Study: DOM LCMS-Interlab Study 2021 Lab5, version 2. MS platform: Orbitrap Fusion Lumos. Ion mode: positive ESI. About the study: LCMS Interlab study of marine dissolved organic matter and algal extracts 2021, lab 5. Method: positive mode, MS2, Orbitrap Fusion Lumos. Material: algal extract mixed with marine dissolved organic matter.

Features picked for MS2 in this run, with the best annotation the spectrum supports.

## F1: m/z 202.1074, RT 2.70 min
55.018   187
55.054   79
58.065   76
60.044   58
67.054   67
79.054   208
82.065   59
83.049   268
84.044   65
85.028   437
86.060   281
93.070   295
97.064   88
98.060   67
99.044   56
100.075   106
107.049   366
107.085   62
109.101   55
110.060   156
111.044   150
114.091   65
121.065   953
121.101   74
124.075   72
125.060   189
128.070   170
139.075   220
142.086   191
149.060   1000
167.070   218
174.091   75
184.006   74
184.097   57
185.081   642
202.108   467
Composition C9H16NO4+; not identified further.
Peak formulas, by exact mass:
  202.108 C9H16NO4+ (precursor)
  185.081 C9H13O4+
  184.097 C9H14NO3+
  167.070 C9H11O3+
  149.060 C9H9O2+
  142.086 C7H12NO2+
  139.075 C8H11O2+
  128.070 C6H10NO2+
  125.060 C7H9O2+
  124.075 C7H10NO+
  121.065 C8H9O+
  114.091 C6H12NO+
  111.044 C6H7O2+
  110.060 C6H8NO+
  109.101 C8H13+
  107.085 C8H11+
  107.049 C7H7O+
  100.075 C5H10NO+
  99.044 C5H7O2+
  98.060 C5H8NO+
  97.064 C6H9O+
  93.070 C7H9+
  86.060 C4H8NO+
  85.028 C4H5O2+
  84.044 C4H6NO+
  83.049 C5H7O+
  82.065 C5H8N+
  79.054 C6H7+
  67.054 C5H7+
  60.044 C2H6NO+
  58.065 C3H8N+
  55.054 C4H7+
  55.018 C3H3O+

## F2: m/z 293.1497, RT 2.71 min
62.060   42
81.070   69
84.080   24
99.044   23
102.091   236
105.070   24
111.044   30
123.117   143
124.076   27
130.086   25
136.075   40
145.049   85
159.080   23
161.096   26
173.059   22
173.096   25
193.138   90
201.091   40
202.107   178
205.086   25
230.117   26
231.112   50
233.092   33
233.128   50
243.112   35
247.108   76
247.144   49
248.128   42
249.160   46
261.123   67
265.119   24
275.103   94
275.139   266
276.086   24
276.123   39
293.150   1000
Composition C15H21N2O4+; not identified further.
Peak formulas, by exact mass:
  293.150 C15H21N2O4+ (precursor)
  276.123 C15H18NO4+
  275.139 C15H19N2O3+
  261.123 C14H17N2O3+
  249.160 C14H21N2O2+
  248.128 C14H18NO3+
  247.144 C14H19N2O2+
  247.108 C13H15N2O3+
  243.112 C14H15N2O2+
  233.128 C13H17N2O2+
  233.092 C12H13N2O3+
  231.112 C13H15N2O2+
  230.117 C14H16NO2+
  205.086 C12H13O3+
  202.107 C9H16NO4+
  201.091 C13H13O2+
  173.096 C12H13O+
  173.059 C11H9O2+
  161.096 C11H13O+
  159.080 C11H11O+
  145.049 C6H9O4+
  136.075 C8H10NO+
  130.086 C6H12NO2+
  124.076 C7H10NO+
  123.117 C9H15+
  111.044 C6H7O2+
  105.070 C8H9+
  102.091 C5H12NO+
  99.044 C5H7O2+
  84.080 C5H10N+
  81.070 C6H9+
  62.060 C2H8NO+

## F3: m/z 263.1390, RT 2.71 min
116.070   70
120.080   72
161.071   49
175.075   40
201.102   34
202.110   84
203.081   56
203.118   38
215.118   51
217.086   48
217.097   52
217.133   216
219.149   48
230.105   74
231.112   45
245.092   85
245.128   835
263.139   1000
Composition C14H19N2O3+; not identified further.
Peak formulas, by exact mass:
  263.139 C14H19N2O3+ (precursor)
  245.128 C14H17N2O2+
  231.112 C13H15N2O2+
  219.149 C13H19N2O+
  217.133 C13H17N2O+
  217.097 C12H13N2O2+
  217.086 C13H13O3+
  215.118 C13H15N2O+
  203.118 C12H15N2O+
  203.081 C11H11N2O2+
  202.110 C12H14N2O+•
  201.102 C12H13N2O+
  175.075 C11H11O2+
  161.071 C9H9N2O+
  120.080 C8H10N+
  116.070 C5H10NO2+

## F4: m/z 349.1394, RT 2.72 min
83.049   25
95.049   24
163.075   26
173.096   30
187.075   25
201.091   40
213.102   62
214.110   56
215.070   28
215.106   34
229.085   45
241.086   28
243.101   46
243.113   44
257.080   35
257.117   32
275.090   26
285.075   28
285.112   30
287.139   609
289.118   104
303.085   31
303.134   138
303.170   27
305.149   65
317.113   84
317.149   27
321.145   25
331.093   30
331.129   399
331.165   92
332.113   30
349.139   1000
Composition C17H21N2O6+; not identified further.
Peak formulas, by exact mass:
  349.139 C17H21N2O6+ (precursor)
  332.113 C17H18NO6+
  331.129 C17H19N2O5+
  317.113 C16H17N2O5+
  305.149 C16H21N2O4+
  303.134 C16H19N2O4+
  303.085 C16H15O6+
  289.118 C15H17N2O4+
  287.139 C16H19N2O3+
  285.075 C16H13O5+
  275.090 C15H15O5+
  257.117 C16H17O3+
  257.080 C15H13O4+
  243.113 C14H15N2O2+
  243.101 C15H15O3+
  241.086 C15H13O3+
  229.085 C14H13O3+
  215.106 C14H15O2+
  215.070 C13H11O3+
  213.102 C13H13N2O+
  201.091 C13H13O2+
  187.075 C12H11O2+
  173.096 C12H13O+
  163.075 C10H11O2+
  95.049 C6H7O+
  83.049 C5H7O+

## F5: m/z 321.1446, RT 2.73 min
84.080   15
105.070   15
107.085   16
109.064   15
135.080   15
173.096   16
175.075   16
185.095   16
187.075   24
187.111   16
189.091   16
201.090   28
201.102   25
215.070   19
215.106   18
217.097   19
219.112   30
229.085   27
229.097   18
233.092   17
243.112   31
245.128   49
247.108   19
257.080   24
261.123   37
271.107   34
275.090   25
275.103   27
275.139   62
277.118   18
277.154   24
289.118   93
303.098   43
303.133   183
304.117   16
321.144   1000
Composition C16H21N2O5+; not identified further.
Peak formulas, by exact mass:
  321.144 C16H21N2O5+ (precursor)
  304.117 C16H18NO5+
  303.133 C16H19N2O4+
  289.118 C15H17N2O4+
  277.154 C15H21N2O3+
  277.118 C14H17N2O4+
  275.139 C15H19N2O3+
  275.103 C14H15N2O4+
  275.090 C15H15O5+
  271.107 C15H15N2O3+
  261.123 C14H17N2O3+
  257.080 C15H13O4+
  247.108 C13H15N2O3+
  245.128 C14H17N2O2+
  243.112 C14H15N2O2+
  233.092 C12H13N2O3+
  229.097 C13H13N2O2+
  229.085 C14H13O3+
  219.112 C12H15N2O2+
  217.097 C12H13N2O2+
  215.106 C14H15O2+
  215.070 C13H11O3+
  201.102 C12H13N2O+
  201.090 C13H13O2+
  189.091 C12H13O2+
  187.111 C13H15O+
  187.075 C12H11O2+
  185.095 C13H13O+
  175.075 C11H11O2+
  173.096 C12H13O+
  135.080 C9H11O+
  109.064 C7H9O+
  107.085 C8H11+
  105.070 C8H9+
  84.080 C5H10N+

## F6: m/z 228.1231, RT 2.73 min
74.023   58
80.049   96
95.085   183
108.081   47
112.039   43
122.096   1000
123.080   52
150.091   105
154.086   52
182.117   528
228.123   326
C11H18NO4+; most likely C11H17NO4 as [M+H]+. No structure assigned. Likely class: Carboxylic acids and derivatives.
Ranked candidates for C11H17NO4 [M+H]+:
  C=C(C)C1CNC(C(=O)O)C1CC(=O)OC (in silico): 15%
  something else: 85%
Peak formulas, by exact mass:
  228.123 C11H18NO4+ (precursor)
  182.117 C10H16NO2+
  154.086 C8H12NO2+
  150.091 C9H12NO+
  123.080 C8H11O+
  122.096 C8H12N+
  112.039 C5H6NO2+
  108.081 C7H10N+
  95.085 C7H11+
  80.049 C5H6N+
  74.023 C2H4NO2+

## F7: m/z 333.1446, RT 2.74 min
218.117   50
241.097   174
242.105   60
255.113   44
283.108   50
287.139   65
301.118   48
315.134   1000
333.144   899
Composition C17H21N2O5+; not identified further.
Peak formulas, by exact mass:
  333.144 C17H21N2O5+ (precursor)
  315.134 C17H19N2O4+
  301.118 C16H17N2O4+
  287.139 C16H19N2O3+
  283.108 C16H15N2O3+
  255.113 C15H15N2O2+
  241.097 C14H13N2O2+
  218.117 C13H16NO2+

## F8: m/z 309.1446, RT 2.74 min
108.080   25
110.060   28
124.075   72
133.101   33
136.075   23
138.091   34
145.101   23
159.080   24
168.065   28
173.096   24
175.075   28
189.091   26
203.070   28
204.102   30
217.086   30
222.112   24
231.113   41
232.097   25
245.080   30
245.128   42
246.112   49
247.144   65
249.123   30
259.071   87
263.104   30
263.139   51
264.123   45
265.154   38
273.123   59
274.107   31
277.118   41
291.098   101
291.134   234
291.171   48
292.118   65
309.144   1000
Composition C15H21N2O5+; not identified further.
Peak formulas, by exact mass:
  309.144 C15H21N2O5+ (precursor)
  292.118 C15H18NO5+
  291.134 C15H19N2O4+
  277.118 C14H17N2O4+
  274.107 C15H16NO4+
  273.123 C15H17N2O3+
  265.154 C14H21N2O3+
  264.123 C14H18NO4+
  263.139 C14H19N2O3+
  249.123 C13H17N2O3+
  247.144 C14H19N2O2+
  246.112 C14H16NO3+
  245.128 C14H17N2O2+
  245.080 C14H13O4+
  232.097 C13H14NO3+
  231.113 C13H15N2O2+
  222.112 C12H16NO3+
  217.086 C13H13O3+
  204.102 C12H14NO2+
  203.070 C12H11O3+
  189.091 C12H13O2+
  175.075 C11H11O2+
  173.096 C12H13O+
  168.065 C8H10NO3+
  159.080 C11H11O+
  145.101 C11H13+
  138.091 C8H12NO+
  136.075 C8H10NO+
  133.101 C10H13+
  124.075 C7H10NO+
  110.060 C6H8NO+
  108.080 C7H10N+

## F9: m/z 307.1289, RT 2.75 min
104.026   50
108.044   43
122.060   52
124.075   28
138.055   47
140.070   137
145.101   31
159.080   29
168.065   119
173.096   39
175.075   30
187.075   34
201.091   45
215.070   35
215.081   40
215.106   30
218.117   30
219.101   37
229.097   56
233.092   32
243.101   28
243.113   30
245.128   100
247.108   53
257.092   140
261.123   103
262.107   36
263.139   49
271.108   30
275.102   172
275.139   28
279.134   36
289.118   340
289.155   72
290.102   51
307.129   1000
Composition C15H19N2O5+; not identified further.
Peak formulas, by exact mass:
  307.129 C15H19N2O5+ (precursor)
  290.102 C15H16NO5+
  289.118 C15H17N2O4+
  279.134 C14H19N2O4+
  275.102 C14H15N2O4+
  271.108 C15H15N2O3+
  263.139 C14H19N2O3+
  262.107 C14H16NO4+
  261.123 C14H17N2O3+
  257.092 C14H13N2O3+
  247.108 C13H15N2O3+
  245.128 C14H17N2O2+
  243.113 C14H15N2O2+
  233.092 C12H13N2O3+
  229.097 C13H13N2O2+
  219.101 C13H15O3+
  218.117 C13H16NO2+
  215.106 C14H15O2+
  215.081 C12H11N2O2+
  215.070 C13H11O3+
  201.091 C13H13O2+
  187.075 C12H11O2+
  175.075 C11H11O2+
  173.096 C12H13O+
  168.065 C8H10NO3+
  159.080 C11H11O+
  145.101 C11H13+
  140.070 C7H10NO2+
  138.055 C7H8NO2+
  124.075 C7H10NO+
  122.060 C7H8NO+
  108.044 C6H6NO+
  104.026 C7H4O+•

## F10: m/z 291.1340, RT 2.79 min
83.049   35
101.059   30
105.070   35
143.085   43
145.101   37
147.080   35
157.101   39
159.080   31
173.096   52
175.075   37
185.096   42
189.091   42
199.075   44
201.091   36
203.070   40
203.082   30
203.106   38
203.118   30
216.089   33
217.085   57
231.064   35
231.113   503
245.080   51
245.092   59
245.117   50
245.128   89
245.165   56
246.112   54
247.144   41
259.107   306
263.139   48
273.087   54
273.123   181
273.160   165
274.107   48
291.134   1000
Composition C15H19N2O4+; not identified further.
Peak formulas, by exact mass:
  291.134 C15H19N2O4+ (precursor)
  274.107 C15H16NO4+
  273.123 C15H17N2O3+
  263.139 C14H19N2O3+
  259.107 C14H15N2O3+
  247.144 C14H19N2O2+
  246.112 C14H16NO3+
  245.128 C14H17N2O2+
  245.092 C13H13N2O3+
  245.080 C14H13O4+
  231.113 C13H15N2O2+
  231.064 C13H11O4+
  217.085 C13H13O3+
  203.118 C12H15N2O+
  203.106 C13H15O2+
  203.082 C11H11N2O2+
  203.070 C12H11O3+
  201.091 C13H13O2+
  199.075 C13H11O2+
  189.091 C12H13O2+
  185.096 C13H13O+
  175.075 C11H11O2+
  173.096 C12H13O+
  159.080 C11H11O+
  157.101 C12H13+
  147.080 C10H11O+
  145.101 C11H13+
  143.085 C11H11+
  105.070 C8H9+
  101.059 C5H9O2+
  83.049 C5H7O+

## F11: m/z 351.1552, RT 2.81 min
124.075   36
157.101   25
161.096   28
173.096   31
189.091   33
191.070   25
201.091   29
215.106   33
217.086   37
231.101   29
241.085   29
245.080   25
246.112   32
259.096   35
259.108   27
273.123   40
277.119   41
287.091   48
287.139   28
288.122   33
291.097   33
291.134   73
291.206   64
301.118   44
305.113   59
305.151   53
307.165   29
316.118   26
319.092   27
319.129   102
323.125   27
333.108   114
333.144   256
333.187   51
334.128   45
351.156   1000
Composition C17H23N2O6+; not identified further.
Peak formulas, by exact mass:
  351.156 C17H23N2O6+ (precursor)
  334.128 C17H20NO6+
  333.144 C17H21N2O5+
  319.129 C16H19N2O5+
  316.118 C17H18NO5+
  307.165 C16H23N2O4+
  305.113 C15H17N2O5+
  301.118 C16H17N2O4+
  291.134 C15H19N2O4+
  291.097 C14H15N2O5+
  288.122 C16H18NO4+
  287.139 C16H19N2O3+
  287.091 C16H15O5+
  273.123 C15H17N2O3+
  259.108 C14H15N2O3+
  259.096 C15H15O4+
  246.112 C14H16NO3+
  245.080 C14H13O4+
  241.085 C15H13O3+
  231.101 C14H15O3+
  217.086 C13H13O3+
  215.106 C14H15O2+
  201.091 C13H13O2+
  191.070 C11H11O3+
  189.091 C12H13O2+
  173.096 C12H13O+
  161.096 C11H13O+
  157.101 C12H13+
  124.075 C7H10NO+

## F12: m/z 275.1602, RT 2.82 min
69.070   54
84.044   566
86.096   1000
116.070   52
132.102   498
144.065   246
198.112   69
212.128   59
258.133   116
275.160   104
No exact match. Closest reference: gamma-Glutamylleucine, CC(C)CC(N=C(O)CCC(N)C(=O)O)C(=O)O ([M+H]+ 261.1445), shifted by +14.0157 (+CH2). Likely C12H22N2O5, observed as [M+H]+. Reads as one more CH2 (methylated form or homolog).
Peak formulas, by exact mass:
  275.160 C12H23N2O5+ (precursor)
  258.133 C12H20NO5+
  212.128 C11H18NO3+
  198.112 C10H16NO3+
  144.065 C6H10NO3+
  132.102 C6H14NO2+
  116.070 C5H10NO2+
  86.096 C5H12N+
  84.044 C4H6NO+

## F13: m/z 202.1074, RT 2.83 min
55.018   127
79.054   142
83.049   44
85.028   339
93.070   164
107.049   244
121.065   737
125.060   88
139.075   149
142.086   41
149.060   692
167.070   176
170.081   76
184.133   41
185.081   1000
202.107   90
Composition C9H16NO4+; not identified further.
Peak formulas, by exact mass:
  202.107 C9H16NO4+ (precursor)
  185.081 C9H13O4+
  170.081 C8H12NO3+
  167.070 C9H11O3+
  149.060 C9H9O2+
  139.075 C8H11O2+
  125.060 C7H9O2+
  121.065 C8H9O+
  107.049 C7H7O+
  93.070 C7H9+
  85.028 C4H5O2+
  83.049 C5H7O+
  79.054 C6H7+
  55.018 C3H3O+

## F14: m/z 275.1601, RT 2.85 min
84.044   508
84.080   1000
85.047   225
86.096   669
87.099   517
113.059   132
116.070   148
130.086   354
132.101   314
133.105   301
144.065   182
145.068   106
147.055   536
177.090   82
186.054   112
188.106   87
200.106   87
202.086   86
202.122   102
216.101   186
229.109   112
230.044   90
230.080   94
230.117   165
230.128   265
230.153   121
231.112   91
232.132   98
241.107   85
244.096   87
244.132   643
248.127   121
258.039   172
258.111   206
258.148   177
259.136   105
Composition C12H23N2O5+; not identified further. Likely class: Carboxylic acids and derivatives.
Peak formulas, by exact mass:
  177.090 C11H13O2+
  147.055 C8H7N2O+
  144.065 C6H10NO3+
  132.101 C6H14NO2+
  130.086 C6H12NO2+
  116.070 C5H10NO2+
  113.059 C6H9O2+
  86.096 C5H12N+
  84.080 C5H10N+
  84.044 C4H6NO+

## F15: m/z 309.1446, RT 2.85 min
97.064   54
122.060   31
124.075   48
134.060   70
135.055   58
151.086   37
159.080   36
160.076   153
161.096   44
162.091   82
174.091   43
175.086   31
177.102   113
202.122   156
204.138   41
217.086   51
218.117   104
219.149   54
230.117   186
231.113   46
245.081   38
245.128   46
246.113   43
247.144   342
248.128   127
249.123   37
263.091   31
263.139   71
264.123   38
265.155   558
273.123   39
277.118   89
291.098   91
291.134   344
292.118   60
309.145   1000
Composition C15H21N2O5+; not identified further.
Peak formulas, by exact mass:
  309.145 C15H21N2O5+ (precursor)
  292.118 C15H18NO5+
  291.134 C15H19N2O4+
  277.118 C14H17N2O4+
  273.123 C15H17N2O3+
  265.155 C14H21N2O3+
  264.123 C14H18NO4+
  263.139 C14H19N2O3+
  263.091 C14H15O5+
  249.123 C13H17N2O3+
  248.128 C14H18NO3+
  247.144 C14H19N2O2+
  246.113 C14H16NO3+
  245.128 C14H17N2O2+
  245.081 C14H13O4+
  231.113 C13H15N2O2+
  230.117 C14H16NO2+
  219.149 C13H19N2O+
  218.117 C13H16NO2+
  217.086 C13H13O3+
  204.138 C13H18NO+
  202.122 C13H16NO+
  177.102 C10H13N2O+
  175.086 C10H11N2O+
  174.091 C11H12NO+
  162.091 C10H12NO+
  161.096 C11H13O+
  160.076 C10H10NO+
  159.080 C11H11O+
  151.086 C8H11N2O+
  135.055 C7H7N2O+
  134.060 C8H8NO+
  124.075 C7H10NO+
  122.060 C7H8NO+
  97.064 C6H9O+

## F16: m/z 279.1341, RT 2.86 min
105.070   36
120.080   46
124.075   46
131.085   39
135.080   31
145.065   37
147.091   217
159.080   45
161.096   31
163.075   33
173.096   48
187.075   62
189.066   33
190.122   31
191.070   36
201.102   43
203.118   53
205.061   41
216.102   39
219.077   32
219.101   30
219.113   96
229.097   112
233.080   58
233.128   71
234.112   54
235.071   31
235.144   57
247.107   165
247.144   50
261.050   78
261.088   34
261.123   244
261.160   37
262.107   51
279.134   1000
Composition C14H19N2O4+; not identified further. May be an in-source fragment.
Peak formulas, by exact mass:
  279.134 C14H19N2O4+ (precursor)
  262.107 C14H16NO4+
  261.123 C14H17N2O3+
  247.107 C13H15N2O3+
  235.144 C13H19N2O2+
  235.071 C11H11N2O4+
  234.112 C13H16NO3+
  233.128 C13H17N2O2+
  233.080 C13H13O4+
  229.097 C13H13N2O2+
  219.113 C12H15N2O2+
  219.101 C13H15O3+
  219.077 C11H11N2O3+
  216.102 C13H14NO2+
  205.061 C10H9N2O3+
  203.118 C12H15N2O+
  201.102 C12H13N2O+
  191.070 C11H11O3+
  190.122 C12H16NO+
  189.066 C10H9N2O2+
  187.075 C12H11O2+
  173.096 C12H13O+
  163.075 C10H11O2+
  161.096 C11H13O+
  159.080 C11H11O+
  147.091 C9H11N2+
  145.065 C10H9O+
  135.080 C9H11O+
  131.085 C10H11+
  124.075 C7H10NO+
  120.080 C8H10N+
  105.070 C8H9+

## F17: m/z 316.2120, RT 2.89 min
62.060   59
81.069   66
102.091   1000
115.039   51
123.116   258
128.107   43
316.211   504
C16H30NO5+; most likely C16H29NO5 as [M+H]+. No structure assigned. Likely class: Fatty Acyls.
Ranked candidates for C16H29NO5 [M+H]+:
  COC(=O)CCC(=O)OCCN1C(C)(C)CC(O)CC1(C)C: 11%
  CC1(C)CC(OC(=O)CCCC(=O)O)CC(C)(C)N1CCO (in silico): 3%
  COC(=O)CCC(=O)OC1CC(C)(C)N(CCO)C(C)(C)C1 (in silico): 3%
  something else: 83%
Peak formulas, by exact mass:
  316.211 C16H30NO5+ (precursor)
  128.107 C7H14NO+
  123.116 C9H15+
  115.039 C5H7O3+
  102.091 C5H12NO+
  81.069 C6H9+
  62.060 C2H8NO+

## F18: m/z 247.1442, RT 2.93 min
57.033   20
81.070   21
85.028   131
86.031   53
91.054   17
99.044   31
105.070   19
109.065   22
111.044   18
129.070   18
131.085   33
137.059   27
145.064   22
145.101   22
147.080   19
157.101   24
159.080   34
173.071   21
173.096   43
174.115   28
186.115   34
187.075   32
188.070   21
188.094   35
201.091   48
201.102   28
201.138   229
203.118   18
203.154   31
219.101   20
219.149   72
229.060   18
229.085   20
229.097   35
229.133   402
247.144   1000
Composition C14H19N2O2+; not identified further.
Peak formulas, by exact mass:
  247.144 C14H19N2O2+ (precursor)
  229.133 C14H17N2O+
  219.149 C13H19N2O+
  203.154 C13H19N2+
  203.118 C12H15N2O+
  201.138 C13H17N2+
  201.102 C12H13N2O+
  201.091 C13H13O2+
  188.070 C11H10NO2+
  187.075 C12H11O2+
  173.096 C12H13O+
  173.071 C10H9N2O+
  159.080 C11H11O+
  157.101 C12H13+
  147.080 C10H11O+
  145.101 C11H13+
  145.064 C10H9O+
  137.059 C8H9O2+
  131.085 C10H11+
  129.070 C10H9+
  111.044 C6H7O2+
  109.065 C7H9O+
  105.070 C8H9+
  99.044 C5H7O2+
  91.054 C7H7+
  85.028 C4H5O2+
  81.070 C6H9+
  57.033 C3H5O+
